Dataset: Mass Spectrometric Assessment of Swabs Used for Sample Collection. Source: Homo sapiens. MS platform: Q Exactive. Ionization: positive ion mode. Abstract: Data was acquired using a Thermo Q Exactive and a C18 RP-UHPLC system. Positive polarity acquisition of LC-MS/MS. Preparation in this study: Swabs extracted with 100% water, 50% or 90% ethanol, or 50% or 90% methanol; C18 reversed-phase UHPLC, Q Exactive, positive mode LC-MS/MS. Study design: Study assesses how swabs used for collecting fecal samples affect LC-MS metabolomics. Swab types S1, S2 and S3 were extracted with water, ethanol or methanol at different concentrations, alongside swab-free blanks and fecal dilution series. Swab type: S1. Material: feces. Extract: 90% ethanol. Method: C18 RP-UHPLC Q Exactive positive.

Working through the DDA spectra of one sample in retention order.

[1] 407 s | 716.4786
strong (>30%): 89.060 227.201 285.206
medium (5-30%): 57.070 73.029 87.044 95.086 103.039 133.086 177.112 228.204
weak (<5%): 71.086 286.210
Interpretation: Ion C34H70NO14+, likely [M+NH4]+ of C34H66O14; structure open. Estimated probability 0.99.
Peak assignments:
57.070 C4H9+
73.029 C3H5O2+
87.044 C4H7O2+
89.060 C4H9O2+
95.086 C7H11+
103.039 C4H7O3+
227.201 C14H27O2+
285.206 C16H29O4+
Ranked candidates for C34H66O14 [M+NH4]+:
CCCCCCCCCCCC(=O)OCCOCCOCCOCCOCCOCCOCCOCCOCCOCCOCC(=O)O, p=26%
CCCCCCCCCCCC(=O)OCCOC(=O)COCCOCCOCCOCCOCCOCCOCCOCCOCCO (in silico), p=3%
none of these, p=71%

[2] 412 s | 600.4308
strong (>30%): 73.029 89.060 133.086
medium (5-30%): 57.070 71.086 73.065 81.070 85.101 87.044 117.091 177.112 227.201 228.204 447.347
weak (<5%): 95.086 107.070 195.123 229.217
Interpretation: Ion C29H62NO11+, likely [M+NH4]+ of C29H58O11; structure open. Estimated probability 0.98.
Peak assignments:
57.070 C4H9+
71.086 C5H11+
73.029 C3H5O2+
73.065 C4H9O+
81.070 C6H9+
85.101 C6H13+
87.044 C4H7O2+
89.060 C4H9O2+
117.091 C6H13O2+
195.123 C8H19O5+
227.201 C14H27O2+
229.217 C14H29O2+
Ranked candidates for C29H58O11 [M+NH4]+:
CCCCCCCCCCOCCOCCOCCOCCOCCOCCOCCOCCOCCC(=O)O, p=30%
CCCCCCCCCCOCCOCCOCCOCCOCCOCCOCCOCCOCC(=O)OC, p=7%
none of these, p=63%

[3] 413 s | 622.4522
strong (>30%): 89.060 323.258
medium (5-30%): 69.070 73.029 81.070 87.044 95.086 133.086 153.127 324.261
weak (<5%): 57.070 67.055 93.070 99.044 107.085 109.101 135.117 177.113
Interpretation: Ion C32H64NO10+, likely [M+NH4]+ of C32H60O10; structure open. Likely class: Fatty Acyls. Estimated probability 0.94.
Peak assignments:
57.070 C4H9+
67.055 C5H7+
69.070 C5H9+
73.029 C3H5O2+
81.070 C6H9+
87.044 C4H7O2+
89.060 C4H9O2+
93.070 C7H9+
95.086 C7H11+
99.044 C5H7O2+
135.117 C10H15+
153.127 C10H17O+
323.258 C20H35O3+

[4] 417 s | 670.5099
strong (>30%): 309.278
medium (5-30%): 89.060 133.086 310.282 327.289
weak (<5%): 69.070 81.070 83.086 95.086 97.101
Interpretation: The ion is C34H72NO11+. This ion alone may not settle the call. Estimated probability 0.92.
Peak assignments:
83.086 C6H11+
89.060 C4H9O2+
309.278 C20H37O2+
327.289 C20H39O3+

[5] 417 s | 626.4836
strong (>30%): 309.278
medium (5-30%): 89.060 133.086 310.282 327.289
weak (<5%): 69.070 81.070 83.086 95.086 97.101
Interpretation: Ion C32H68NO10+, likely [M+NH4]+ of C32H64O10; structure open. Likely class: Fatty Acyls. Estimated probability 0.96.
Peak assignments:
83.086 C6H11+
89.060 C4H9O2+
309.278 C20H37O2+
327.289 C20H39O3+

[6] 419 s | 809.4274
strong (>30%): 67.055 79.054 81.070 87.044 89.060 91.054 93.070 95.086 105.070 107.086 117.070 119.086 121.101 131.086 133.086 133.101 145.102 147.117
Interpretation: Ion C42H65O15+; neutral C42H64O15, RDBE 11; structure open.
Peak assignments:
67.055 C5H7+
79.054 C6H7+
81.070 C6H9+
87.044 C4H7O2+
89.060 C4H9O2+
91.054 C7H7+
93.070 C7H9+
95.086 C7H11+
105.070 C8H9+
107.086 C8H11+
117.070 C9H9+
119.086 C9H11+
121.101 C9H13+
131.086 C10H11+
145.102 C11H13+
147.117 C11H15+

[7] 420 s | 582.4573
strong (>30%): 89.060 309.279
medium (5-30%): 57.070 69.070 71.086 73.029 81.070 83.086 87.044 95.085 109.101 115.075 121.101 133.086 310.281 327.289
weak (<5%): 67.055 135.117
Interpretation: The ion is C30H64NO9+. This ion alone may not settle the call. Estimated probability 0.92.
Peak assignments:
57.070 C4H9+
67.055 C5H7+
69.070 C5H9+
71.086 C5H11+
73.029 C3H5O2+
81.070 C6H9+
83.086 C6H11+
87.044 C4H7O2+
89.060 C4H9O2+
95.085 C7H11+
109.101 C8H13+
115.075 C6H11O2+
121.101 C9H13+
135.117 C10H15+
309.279 C20H37O2+

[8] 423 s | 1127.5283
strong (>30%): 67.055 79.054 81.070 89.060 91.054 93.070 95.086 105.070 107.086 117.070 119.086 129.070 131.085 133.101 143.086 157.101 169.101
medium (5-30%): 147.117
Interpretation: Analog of isoescin Ib (CC=C(C)C(=O)OC1C(O)C2(COC(C)=O)C(O)CC3(C)C(=CCC4C5(C)CCC(OC6OC(C(=O)O)C(OC7OC(CO)C(O)C(O)C7O)C(O)C6OC6OC(CO)C(O)C(O)C6O)C(C)(CO)C5CCC43C)C2CC1(C)C); mass difference -4.0313, -H4. 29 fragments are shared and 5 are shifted. So [M+H]+ of C55H82O24. The scaffold is a hypothesis.
Peak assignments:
67.055 C5H7+
79.054 C6H7+
81.070 C6H9+
91.054 C7H7+
93.070 C7H9+
95.086 C7H11+
105.070 C8H9+
107.086 C8H11+
117.070 C9H9+
119.086 C9H11+
129.070 C10H9+
131.085 C10H11+
143.086 C11H11+
147.117 C11H15+
157.101 C12H13+
169.101 C13H13+

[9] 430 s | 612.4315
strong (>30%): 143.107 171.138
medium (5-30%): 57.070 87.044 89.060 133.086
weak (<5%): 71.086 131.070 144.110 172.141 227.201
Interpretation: Ion C30H62NO11+, likely [M+NH4]+ of C30H58O11; structure open. Likely class: Fatty Acyls. Estimated probability 0.99.
Peak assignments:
57.070 C4H9+
71.086 C5H11+
87.044 C4H7O2+
89.060 C4H9O2+
143.107 C8H15O2+
171.138 C10H19O2+
Ranked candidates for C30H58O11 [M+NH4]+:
CCCCCC(=O)OCCOCCOCCOCCOCCOCCOCCOCCOC(=O)C(CC)CCCC, p=23%
CCCCCCCC(=O)OCCOCCOCCOCCOCCOCCOCCOCCOC(=O)CCCCC, p=20%
none of these, p=57%

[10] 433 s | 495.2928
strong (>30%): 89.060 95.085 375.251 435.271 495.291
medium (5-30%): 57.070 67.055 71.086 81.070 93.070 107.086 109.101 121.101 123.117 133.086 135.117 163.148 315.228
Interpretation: Ion C25H44NaO8+, likely [M+Na]+ of C25H44O8; structure open. Estimated probability 0.94.
Peak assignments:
57.070 C4H9+
67.055 C5H7+
71.086 C5H11+
81.070 C6H9+
89.060 C4H9O2+
93.070 C7H9+
95.085 C7H11+
107.086 C8H11+
109.101 C8H13+
121.101 C9H13+
123.117 C9H15+
135.117 C10H15+
163.148 C12H19+
315.228 C19H32NaO2+
375.251 C21H36NaO4+
435.271 C23H40NaO6+ loss of C2H4O2
495.291 C25H44NaO8+ precursor

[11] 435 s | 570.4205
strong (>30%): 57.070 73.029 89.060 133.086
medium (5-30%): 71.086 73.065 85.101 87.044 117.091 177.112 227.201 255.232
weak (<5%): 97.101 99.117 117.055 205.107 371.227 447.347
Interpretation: Ion C28H60NO10+, likely [M+NH4]+ of C28H56O10; structure open. Estimated probability 0.89.
Peak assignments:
57.070 C4H9+
71.086 C5H11+
73.029 C3H5O2+
73.065 C4H9O+
85.101 C6H13+
87.044 C4H7O2+
89.060 C4H9O2+
97.101 C7H13+
99.117 C7H15+
117.091 C6H13O2+
205.107 C9H17O5+
227.201 C14H27O2+
255.232 C16H31O2+
371.227 C16H35O9+
Ranked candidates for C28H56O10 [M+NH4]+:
CCCCCCCCCCCC(=O)OCCOCCOCCOCCOCCOCCOCCOCCO, p=25%
none of these, p=75%

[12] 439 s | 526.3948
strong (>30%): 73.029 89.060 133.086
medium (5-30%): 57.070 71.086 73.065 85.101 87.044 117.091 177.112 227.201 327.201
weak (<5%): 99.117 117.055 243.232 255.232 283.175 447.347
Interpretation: Ion C26H56NO9+, likely [M+NH4]+ of C26H52O9; structure open. Likely class: Carboxylic acids and derivatives. Estimated probability 0.94.
Peak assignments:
57.070 C4H9+
71.086 C5H11+
73.029 C3H5O2+
73.065 C4H9O+
85.101 C6H13+
87.044 C4H7O2+
89.060 C4H9O2+
99.117 C7H15+
117.055 C5H9O3+
117.091 C6H13O2+
227.201 C14H27O2+
255.232 C16H31O2+
327.201 C14H31O8+
Ranked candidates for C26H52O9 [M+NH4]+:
CCCCCCCCCCCOCCOCCOCCOCCOCCOCCOCCOC=O (in silico), p=9%
CCCCCCCCCCCC(=O)OCCOCCOCCOCCOCCOCCOCCO, p=6%
none of these, p=85%

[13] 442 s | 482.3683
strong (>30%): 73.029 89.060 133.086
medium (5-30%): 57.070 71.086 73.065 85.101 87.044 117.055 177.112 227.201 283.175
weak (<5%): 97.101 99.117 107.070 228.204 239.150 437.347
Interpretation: Ion C24H52NO8+, likely [M+NH4]+ of C24H48O8; structure open. Likely class: Carboxylic acids and derivatives. Estimated probability 0.94.
Peak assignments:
57.070 C4H9+
71.086 C5H11+
73.029 C3H5O2+
73.065 C4H9O+
85.101 C6H13+
87.044 C4H7O2+
89.060 C4H9O2+
117.055 C5H9O3+
227.201 C14H27O2+
239.150 C10H23O6+
283.175 C12H27O7+
Ranked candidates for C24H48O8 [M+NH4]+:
CCCCCCCCCCCOCCOCCOCCOCCOCCOCCOC=O (in silico), p=6%
CCCCCCCCCCCC(=O)OCCOCCOCCOCCOCCOCCO, p=4%
none of these, p=90%

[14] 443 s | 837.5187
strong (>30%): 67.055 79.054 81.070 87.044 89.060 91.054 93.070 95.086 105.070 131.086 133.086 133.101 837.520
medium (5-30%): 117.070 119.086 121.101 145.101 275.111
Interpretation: Ion C40H78NaO16+, likely [M+Na]+ of C40H78O16; structure open. This ion alone may not settle the call. Estimated probability 0.91.
Peak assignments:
67.055 C5H7+
79.054 C6H7+
81.070 C6H9+
87.044 C4H7O2+
89.060 C4H9O2+
91.054 C7H7+
93.070 C7H9+
95.086 C7H11+
105.070 C8H9+
117.070 C9H9+
119.086 C9H11+
121.101 C9H13+
131.086 C10H11+
145.101 C11H13+
837.520 C40H78NaO16+ precursor

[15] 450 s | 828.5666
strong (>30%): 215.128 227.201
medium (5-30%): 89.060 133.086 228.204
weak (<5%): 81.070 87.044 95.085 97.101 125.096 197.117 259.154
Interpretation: Ion C41H82NO15+, likely [M+NH4]+ of C41H78O15; structure open. Estimated probability 0.93.
Peak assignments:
89.060 C4H9O2+
215.128 C11H19O4+
227.201 C14H27O2+
259.154 C13H23O5+
Ranked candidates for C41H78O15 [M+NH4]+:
CCCCCCCCCCCC(=O)OCCOCCOCCOCCOCCOCCOCCOCCOCCOCCOC(=O)CCCCCCCC(=O)O (in silico), p=15%
none of these, p=85%

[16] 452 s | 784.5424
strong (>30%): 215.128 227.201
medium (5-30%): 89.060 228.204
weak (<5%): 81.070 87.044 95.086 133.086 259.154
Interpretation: Ion C39H78NO14+, likely [M+NH4]+ of C39H74O14; structure open. Estimated probability 0.94.
Peak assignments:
89.060 C4H9O2+
95.086 C7H11+
215.128 C11H19O4+
227.201 C14H27O2+

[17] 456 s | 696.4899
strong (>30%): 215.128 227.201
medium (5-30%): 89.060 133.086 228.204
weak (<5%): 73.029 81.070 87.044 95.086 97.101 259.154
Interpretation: Ion C35H70NO12+, likely [M+NH4]+ of C35H66O12; structure open. Estimated probability 0.93.
Peak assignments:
89.060 C4H9O2+
215.128 C11H19O4+
227.201 C14H27O2+
Ranked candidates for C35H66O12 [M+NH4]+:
CCCCCCCCCCCC(=O)OCCOCCOCCOCCOCCOCCOCCOC(=O)CCCCCCCC(=O)O (in silico), p=14%
C#CCOCCOCCOCCOCCOCCOCCOCCOCCOCCOCCOC(=O)CCCCCCCCCCC, p=4%
none of these, p=82%

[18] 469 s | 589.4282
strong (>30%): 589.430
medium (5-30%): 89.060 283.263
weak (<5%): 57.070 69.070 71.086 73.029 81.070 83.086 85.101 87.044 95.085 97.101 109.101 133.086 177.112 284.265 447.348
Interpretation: Ion C30H62NaO9+, likely [M+Na]+ of C30H62O9; structure open. Likely class: Organooxygen compounds. This ion alone may not settle the call. Estimated probability 0.92.
Peak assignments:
57.070 C4H9+
69.070 C5H9+
71.086 C5H11+
73.029 C3H5O2+
81.070 C6H9+
83.086 C6H11+
85.101 C6H13+
87.044 C4H7O2+
89.060 C4H9O2+
95.085 C7H11+
97.101 C7H13+
109.101 C8H13+
283.263 C18H35O2+
447.348 C28H47O4+
589.430 C30H62NaO9+ precursor

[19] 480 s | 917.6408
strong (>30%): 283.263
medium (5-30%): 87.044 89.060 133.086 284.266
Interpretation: The ion is C46H93O17+. This ion alone may not settle the call. Estimated probability 0.93.
Peak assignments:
87.044 C4H7O2+
89.060 C4H9O2+
283.263 C18H35O2+

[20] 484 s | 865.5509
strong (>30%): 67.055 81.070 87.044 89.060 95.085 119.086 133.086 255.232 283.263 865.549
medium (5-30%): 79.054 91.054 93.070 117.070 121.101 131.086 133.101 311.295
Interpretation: Ion C42H82NaO16+, likely [M+Na]+ of C42H82O16; structure open. Likely class: Carboxylic acids and derivatives. This ion alone may not settle the call. Estimated probability 0.90.
Peak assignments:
67.055 C5H7+
79.054 C6H7+
81.070 C6H9+
87.044 C4H7O2+
89.060 C4H9O2+
91.054 C7H7+
93.070 C7H9+
95.085 C7H11+
117.070 C9H9+
119.086 C9H11+
121.101 C9H13+
131.086 C10H11+
255.232 C16H31O2+
283.263 C18H35O2+
311.295 C20H39O2+
865.549 C42H82NaO16+ precursor

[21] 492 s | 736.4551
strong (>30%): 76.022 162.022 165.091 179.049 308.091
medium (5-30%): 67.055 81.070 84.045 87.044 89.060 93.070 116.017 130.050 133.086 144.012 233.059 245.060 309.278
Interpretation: The ion is C39H66N3O8S+. Estimated probability 0.96.
Peak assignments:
67.055 C5H7+
76.022 C2H6NS+
81.070 C6H9+
84.045 C4H6NO+
87.044 C4H7O2+
93.070 C7H9+
116.017 C4H6NOS+
130.050 C5H8NO3+
144.012 C5H6NO2S+
162.022 C5H8NO3S+
165.091 C10H13O2+
309.278 C20H37O2+

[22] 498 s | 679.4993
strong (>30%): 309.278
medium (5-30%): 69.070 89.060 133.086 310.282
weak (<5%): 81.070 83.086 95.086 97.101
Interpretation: The ion is C36H71O11+. Likely class: Fatty Acyls. Estimated probability 0.90.
Peak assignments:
69.070 C5H9+
83.086 C6H11+
89.060 C4H9O2+
95.086 C7H11+
309.278 C20H37O2+

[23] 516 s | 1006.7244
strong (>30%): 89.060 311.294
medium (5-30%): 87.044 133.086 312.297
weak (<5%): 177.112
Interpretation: Ion C50H104NO18+, likely [M+NH4]+ of C50H100O18; structure open. Estimated probability 0.93.
Peak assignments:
87.044 C4H7O2+
89.060 C4H9O2+
311.294 C20H39O2+
Ranked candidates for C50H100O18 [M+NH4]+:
CCCCCCCCCCCCCCCCCC(=O)OCCOCCOCCOCCOCCOCCOCCOCCOCCOCCOCCOCCOCCOCCOCCOCCO (in silico), p=21%
none of these, p=79%

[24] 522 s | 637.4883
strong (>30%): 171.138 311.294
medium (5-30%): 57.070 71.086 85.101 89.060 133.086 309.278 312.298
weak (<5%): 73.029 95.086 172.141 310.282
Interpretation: The ion is C34H69O10+. Likely class: Fatty Acyls. Estimated probability 0.95.
Peak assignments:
57.070 C4H9+
71.086 C5H11+
85.101 C6H13+
171.138 C10H19O2+
309.278 C20H37O2+
311.294 C20H39O2+

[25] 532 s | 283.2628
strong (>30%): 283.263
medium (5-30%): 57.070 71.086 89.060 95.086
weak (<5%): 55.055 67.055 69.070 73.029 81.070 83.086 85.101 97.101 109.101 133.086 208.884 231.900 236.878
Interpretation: The ion is C18H35O2+. Estimated probability 1.00.
Peak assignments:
55.055 C4H7+
57.070 C4H9+
67.055 C5H7+
69.070 C5H9+
71.086 C5H11+
73.029 C3H5O2+
81.070 C6H9+
83.086 C6H11+
85.101 C6H13+
95.086 C7H11+
97.101 C7H13+
109.101 C8H13+
283.263 C18H35O2+ precursor
Ranked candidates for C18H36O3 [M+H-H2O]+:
2-Hydroxyethyl palmitate, CCCCCCCCCCCCCCCC(=O)OCCO, p=14%
none of these, p=86%

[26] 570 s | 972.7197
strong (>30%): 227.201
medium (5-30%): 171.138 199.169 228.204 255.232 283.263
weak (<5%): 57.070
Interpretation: Ion C50H102NO16+, likely [M+NH4]+ of C50H98O16; structure open. Likely class: Glycerolipids. Estimated probability 0.92.
Peak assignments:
171.138 C10H19O2+
199.169 C12H23O2+
227.201 C14H27O2+
255.232 C16H31O2+
283.263 C18H35O2+
Ranked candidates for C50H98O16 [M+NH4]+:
CCCCCCCCCCCC(=O)OCCOCCOCCOCCOCCOCCOCCOCCOCCOCCOCCOCCOCCOC(=O)CCCCCCCCCCC, p=30%
CCCCCCCCCCCCCC(=O)OCCOCCOCCOCCOCCOCCOCCOCCOCCOCCOCCOCCOCCOC(=O)CCCCCCCCC (in silico), p=8%
none of these, p=62%
